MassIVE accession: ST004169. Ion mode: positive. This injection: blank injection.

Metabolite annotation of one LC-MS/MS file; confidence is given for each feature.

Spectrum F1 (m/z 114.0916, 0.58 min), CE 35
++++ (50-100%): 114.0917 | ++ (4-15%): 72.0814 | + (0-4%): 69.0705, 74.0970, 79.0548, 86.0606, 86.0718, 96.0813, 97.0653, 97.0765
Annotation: Ion formula C6H12NO+; adduct and structure open.
Peak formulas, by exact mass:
m/z 114.0917 precursor
m/z 97.0653 C6H9O+ (NH3 lost)
m/z 96.0813 C6H10N+ (H2O lost)
m/z 86.0606 C4H8NO+ (C2H4 lost)
m/z 79.0548 C6H7+ (H2O + NH3 lost)
m/z 72.0814 C4H10N+ (C2H2O lost)
m/z 69.0705 C5H9+ (CH3NO lost)

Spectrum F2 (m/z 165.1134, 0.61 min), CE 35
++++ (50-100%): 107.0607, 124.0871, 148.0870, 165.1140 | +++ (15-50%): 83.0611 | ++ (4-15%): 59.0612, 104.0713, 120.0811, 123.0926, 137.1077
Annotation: Ion formula C8H13N4+; adduct and structure open.
Peak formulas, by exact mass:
m/z 165.1140 precursor
m/z 148.0870 C8H10N3+ (NH3 lost)
m/z 124.0871 C6H10N3+ (C2H3N lost)
m/z 123.0926 C7H11N2+ (CH2N2 lost)
m/z 107.0607 C6H7N2+ (C2H6N2 lost)
m/z 83.0611 C4H7N2+ (C4H6N2 lost)
m/z 59.0612 C2H7N2+

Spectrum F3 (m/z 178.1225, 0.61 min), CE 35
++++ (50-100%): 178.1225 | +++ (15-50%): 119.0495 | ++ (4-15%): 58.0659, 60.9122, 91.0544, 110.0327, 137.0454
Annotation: Ion formula C11H16NO+; adduct and structure open.
Possible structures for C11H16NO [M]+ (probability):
0.17 (3-formylphenyl)methyl-trimethylazanium, C[N+](C)(C)Cc1cccc(C=O)c1
0.17 (2-formylphenyl)methyl-trimethylazanium, C[N+](C)(C)Cc1ccccc1C=O
0.16 trimethyl(phenacyl)azanium, C[N+](C)(C)CC(=O)c1ccccc1
0.04 (4-formylphenyl)methyl-trimethylazanium, C[N+](C)(C)Cc1ccc(C=O)cc1
0.46 something else
Peak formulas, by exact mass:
m/z 178.1225 precursor
m/z 119.0495 C8H7O+ (C3H9N lost)
m/z 91.0544 C7H7+ (C4H9NO lost)
m/z 58.0659 C3H8N+

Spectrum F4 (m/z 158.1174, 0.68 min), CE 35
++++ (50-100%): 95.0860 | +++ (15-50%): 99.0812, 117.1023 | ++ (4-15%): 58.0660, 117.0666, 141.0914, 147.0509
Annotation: Ion formula C8H16NO2+; adduct and structure open.
Possible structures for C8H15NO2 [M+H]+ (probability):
0.25 tranexamic acid, NCC1CCC(C(=O)O)CC1
0.75 something else
Peak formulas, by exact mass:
m/z 141.0914 C8H13O2+ (NH3 lost)
m/z 99.0812 C6H11O+ (C2H5NO lost)
m/z 95.0860 C7H11+ (CH5NO2 lost)

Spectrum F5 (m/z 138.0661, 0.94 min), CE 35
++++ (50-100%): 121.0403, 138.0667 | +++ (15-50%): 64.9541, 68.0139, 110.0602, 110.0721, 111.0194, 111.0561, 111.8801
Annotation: Ion formula C6H8N3O+; adduct and structure open.
Possible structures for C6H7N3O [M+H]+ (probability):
0.30 isoniazid, NNC(=O)c1ccncc1
0.15 6-aminonicotinamide, NC(=O)c1ccc(N)nc1
0.05 1,3,4,5-tetrahydroimidazo[4,5-b]pyridin-2-one, O=c1[nH]c2c([nH]1)NCC=C2
0.50 something else
Peak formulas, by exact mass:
m/z 138.0667 precursor
m/z 121.0403 C6H5N2O+ (NH3 lost)
m/z 111.0561 C5H7N2O+ (HCN lost)
m/z 110.0721 C5H8N3+ (CO lost)
m/z 68.0139 C3H2NO+ (C3H6N2 lost)

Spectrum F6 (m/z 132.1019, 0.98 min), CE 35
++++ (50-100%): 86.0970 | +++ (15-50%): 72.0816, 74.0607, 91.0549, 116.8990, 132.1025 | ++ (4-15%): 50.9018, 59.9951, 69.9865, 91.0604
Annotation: Ion formula C6H14NO2+; adduct and structure open.
Possible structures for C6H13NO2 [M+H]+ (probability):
0.26 Leucine, CC(C)CC(N)C(=O)O
0.07 Isoleucine, CCC(C)C(N)C(=O)O
0.03 N-Me-Nva-OH.HCl, CCCC(NC)C(=O)O
0.64 something else
Peak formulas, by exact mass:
m/z 132.1025 precursor
m/z 86.0970 C5H12N+ (CH2O2 lost)
m/z 74.0607 C3H8NO+ (C3H6O lost)
m/z 72.0816 C4H10N+ (C2H4O2 lost)

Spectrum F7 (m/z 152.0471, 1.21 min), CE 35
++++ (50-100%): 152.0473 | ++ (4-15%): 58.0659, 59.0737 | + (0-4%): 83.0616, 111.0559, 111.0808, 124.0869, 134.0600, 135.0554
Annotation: Ion formula C6H11KNO+; adduct and structure open. Another ion of the same compound would help confirm this.
Peak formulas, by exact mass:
m/z 152.0473 precursor
m/z 58.0659 C3H8N+ (C3H3KO lost)

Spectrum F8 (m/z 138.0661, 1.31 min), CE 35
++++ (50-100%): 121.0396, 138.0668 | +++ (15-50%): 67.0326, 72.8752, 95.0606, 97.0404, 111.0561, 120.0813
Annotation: Ion formula C6H8N3O+; adduct and structure open.
Possible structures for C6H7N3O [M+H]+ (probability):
0.29 6-aminonicotinamide, NC(=O)c1ccc(N)nc1
0.04 isoniazid, NNC(=O)c1ccncc1
0.04 2-methylpyrimidine-5-carboxamide, Cc1ncc(C(N)=O)cn1
0.63 something else
Peak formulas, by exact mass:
m/z 138.0668 precursor
m/z 121.0396 C6H5N2O+ (NH3 lost)
m/z 111.0561 C5H7N2O+ (HCN lost)
m/z 97.0404 C4H5N2O+ (C2H3N lost)
m/z 95.0606 C5H7N2+ (HNCO lost)

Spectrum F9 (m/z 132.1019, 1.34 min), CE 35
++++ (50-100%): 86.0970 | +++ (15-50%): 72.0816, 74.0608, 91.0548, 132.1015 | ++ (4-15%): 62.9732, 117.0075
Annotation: Ion formula C6H14NO2+; adduct and structure open. Class: Carboxylic acids and derivatives.
Possible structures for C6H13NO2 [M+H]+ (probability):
0.26 Leucine, CC(C)CC(N)C(=O)O
0.05 Isoleucine, CCC(C)C(N)C(=O)O
0.69 something else
Peak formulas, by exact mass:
m/z 132.1015 precursor
m/z 86.0970 C5H12N+ (CH2O2 lost)
m/z 74.0608 C3H8NO+ (C3H6O lost)
m/z 72.0816 C4H10N+ (C2H4O2 lost)

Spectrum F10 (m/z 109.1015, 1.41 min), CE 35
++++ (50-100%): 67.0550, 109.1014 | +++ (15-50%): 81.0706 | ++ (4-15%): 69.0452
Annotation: Ion formula C8H13+; adduct and structure open.
Peak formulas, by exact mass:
m/z 109.1014 precursor
m/z 81.0706 C6H9+ (C2H4 lost)
m/z 67.0550 C5H7+ (C3H6 lost)

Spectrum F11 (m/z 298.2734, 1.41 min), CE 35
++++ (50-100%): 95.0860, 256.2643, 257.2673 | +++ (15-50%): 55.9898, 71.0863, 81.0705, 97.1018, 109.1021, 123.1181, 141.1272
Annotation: Ion formula C18H36NO2+; adduct and structure open.
Peak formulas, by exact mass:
m/z 256.2643 C16H34NO+ (C2H2O lost)
m/z 141.1272 C9H17O+
m/z 123.1181 C9H15+
m/z 109.1021 C8H13+
m/z 97.1018 C7H13+
m/z 95.0860 C7H11+
m/z 81.0705 C6H9+
m/z 71.0863 C5H11+

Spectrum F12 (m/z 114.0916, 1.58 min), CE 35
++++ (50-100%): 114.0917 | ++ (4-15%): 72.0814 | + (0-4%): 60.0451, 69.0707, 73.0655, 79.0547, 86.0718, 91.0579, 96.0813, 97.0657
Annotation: Ion formula C6H12NO+; adduct and structure open.
Peak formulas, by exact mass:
m/z 114.0917 precursor
m/z 97.0657 C6H9O+ (NH3 lost)
m/z 96.0813 C6H10N+ (H2O lost)
m/z 79.0547 C6H7+ (H2O + NH3 lost)
m/z 73.0655 C4H9O+ (C2H3N lost)
m/z 72.0814 C4H10N+ (C2H2O lost)
m/z 69.0707 C5H9+ (CH3NO lost)
m/z 60.0451 C2H6NO+ (C4H6 lost)

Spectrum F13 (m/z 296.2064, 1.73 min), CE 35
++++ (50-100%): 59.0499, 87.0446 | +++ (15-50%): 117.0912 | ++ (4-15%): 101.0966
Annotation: Ion C13H30NO6+, likely [M+NH4]+ of C13H26O6; structure open.
Possible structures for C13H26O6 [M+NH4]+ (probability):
0.12 CC(O)COC(C)COC(C)COC(C)COC=O (in silico)
0.88 something else
Peak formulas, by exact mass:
m/z 117.0912 C6H13O2+
m/z 101.0966 C6H13O+
m/z 87.0446 C4H7O2+
m/z 59.0499 C3H7O+

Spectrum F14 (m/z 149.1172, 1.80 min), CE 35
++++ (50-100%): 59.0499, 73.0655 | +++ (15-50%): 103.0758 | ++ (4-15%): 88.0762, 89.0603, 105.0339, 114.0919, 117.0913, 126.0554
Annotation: Ion C7H17O3+, likely [M+H]+ of C7H16O3; structure open.
Possible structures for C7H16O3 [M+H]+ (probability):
0.46 1-ethoxy-2-(2-methoxyethoxy)ethane, CCOCCOCCOC
0.54 something else
Peak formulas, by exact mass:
m/z 117.0913 C6H13O2+ (CH4O lost)
m/z 103.0758 C5H11O2+ (C2H6O lost)
m/z 89.0603 C4H9O2+ (C3H8O lost)
m/z 73.0655 C4H9O+ (C3H8O2 lost)
m/z 59.0499 C3H7O+ (C4H10O2 lost)

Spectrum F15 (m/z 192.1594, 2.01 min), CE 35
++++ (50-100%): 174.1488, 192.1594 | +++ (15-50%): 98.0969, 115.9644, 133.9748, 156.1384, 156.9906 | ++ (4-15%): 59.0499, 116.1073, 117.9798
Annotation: Ion C9H22NO3+, likely [M+H]+ of C9H21NO3; structure open. Class: Organonitrogen compounds.
Possible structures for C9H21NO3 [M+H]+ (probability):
0.43 Triisopropanolamine, CC(O)CN(CC(C)O)CC(C)O
0.57 something else
Peak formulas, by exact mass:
m/z 192.1594 precursor
m/z 174.1488 C9H20NO2+ (H2O lost)
m/z 156.1384 C9H18NO+ (2 H2O lost)
m/z 116.1073 C6H14NO+ (C3H8O2 lost)
m/z 98.0969 C6H12N+ (C3H10O3 lost)
m/z 59.0499 C3H7O+

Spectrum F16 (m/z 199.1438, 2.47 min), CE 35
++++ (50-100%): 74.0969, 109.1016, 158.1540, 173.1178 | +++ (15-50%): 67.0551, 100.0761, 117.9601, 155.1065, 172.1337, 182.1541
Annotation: Ion formula C10H19N2O2+; adduct and structure open.
Peak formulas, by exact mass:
m/z 172.1337 C9H18NO2+ (HCN lost)
m/z 155.1065 C9H15O2+ (CH4N2 lost)
m/z 109.1016 C8H13+ (C2H6N2O2 lost)
m/z 100.0761 C5H10NO+ (C5H9NO lost)
m/z 74.0969 C4H12N+
m/z 67.0551 C5H7+

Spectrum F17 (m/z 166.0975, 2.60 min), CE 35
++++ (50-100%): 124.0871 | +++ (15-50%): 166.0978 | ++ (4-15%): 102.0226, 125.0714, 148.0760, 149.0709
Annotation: Ion C8H12N3O+, likely [M+H]+ of C8H11N3O; structure open. Class: Organonitrogen compounds.
Possible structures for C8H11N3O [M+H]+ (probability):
0.08 N-(2,5-dimethylpyrimidin-4-yl)acetamide, CC(=O)Nc1nc(C)ncc1C (in silico)
0.06 N-(2,6-dimethylpyrimidin-4-yl)acetamide, CC(=O)Nc1cc(C)nc(C)n1 (in silico)
0.06 N-(4,6-dimethylpyrimidin-2-yl)acetamide, CC(=O)Nc1nc(C)cc(C)n1
0.80 something else
Peak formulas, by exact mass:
m/z 166.0978 precursor
m/z 149.0709 C8H9N2O+ (NH3 lost)
m/z 125.0714 C6H9N2O+ (C2H3N lost)
m/z 124.0871 C6H10N3+ (C2H2O lost)

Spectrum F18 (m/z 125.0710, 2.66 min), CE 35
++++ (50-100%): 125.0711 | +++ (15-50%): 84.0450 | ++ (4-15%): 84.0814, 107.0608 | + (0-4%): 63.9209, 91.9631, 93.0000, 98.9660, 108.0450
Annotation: Ion formula C6H9N2O+; adduct and structure open.
Peak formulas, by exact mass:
m/z 125.0711 precursor
m/z 108.0450 C6H6NO+ (NH3 lost)
m/z 107.0608 C6H7N2+ (H2O lost)
m/z 84.0450 C4H6NO+ (C2H3N lost)

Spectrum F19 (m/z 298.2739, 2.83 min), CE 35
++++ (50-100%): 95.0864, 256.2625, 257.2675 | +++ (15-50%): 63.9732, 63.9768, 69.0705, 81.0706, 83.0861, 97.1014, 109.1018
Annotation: Ion formula C18H36NO2+; adduct and structure open.
Peak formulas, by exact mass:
m/z 256.2625 C16H34NO+ (C2H2O lost)
m/z 109.1018 C8H13+
m/z 97.1014 C7H13+
m/z 95.0864 C7H11+
m/z 83.0861 C6H11+
m/z 81.0706 C6H9+
m/z 69.0705 C5H9+

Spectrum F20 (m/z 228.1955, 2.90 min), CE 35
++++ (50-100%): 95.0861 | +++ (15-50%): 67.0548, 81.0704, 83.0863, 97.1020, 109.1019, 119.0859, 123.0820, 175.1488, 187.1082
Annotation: Ion formula C13H26NO2+; adduct and structure open.
Peak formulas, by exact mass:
m/z 175.1488 C13H19+ (2 H2O + NH3 lost)
m/z 123.0820 C8H11O+
m/z 119.0859 C9H11+
m/z 109.1019 C8H13+
m/z 97.1020 C7H13+
m/z 95.0861 C7H11+
m/z 83.0863 C6H11+
m/z 81.0704 C6H9+
m/z 67.0548 C5H7+
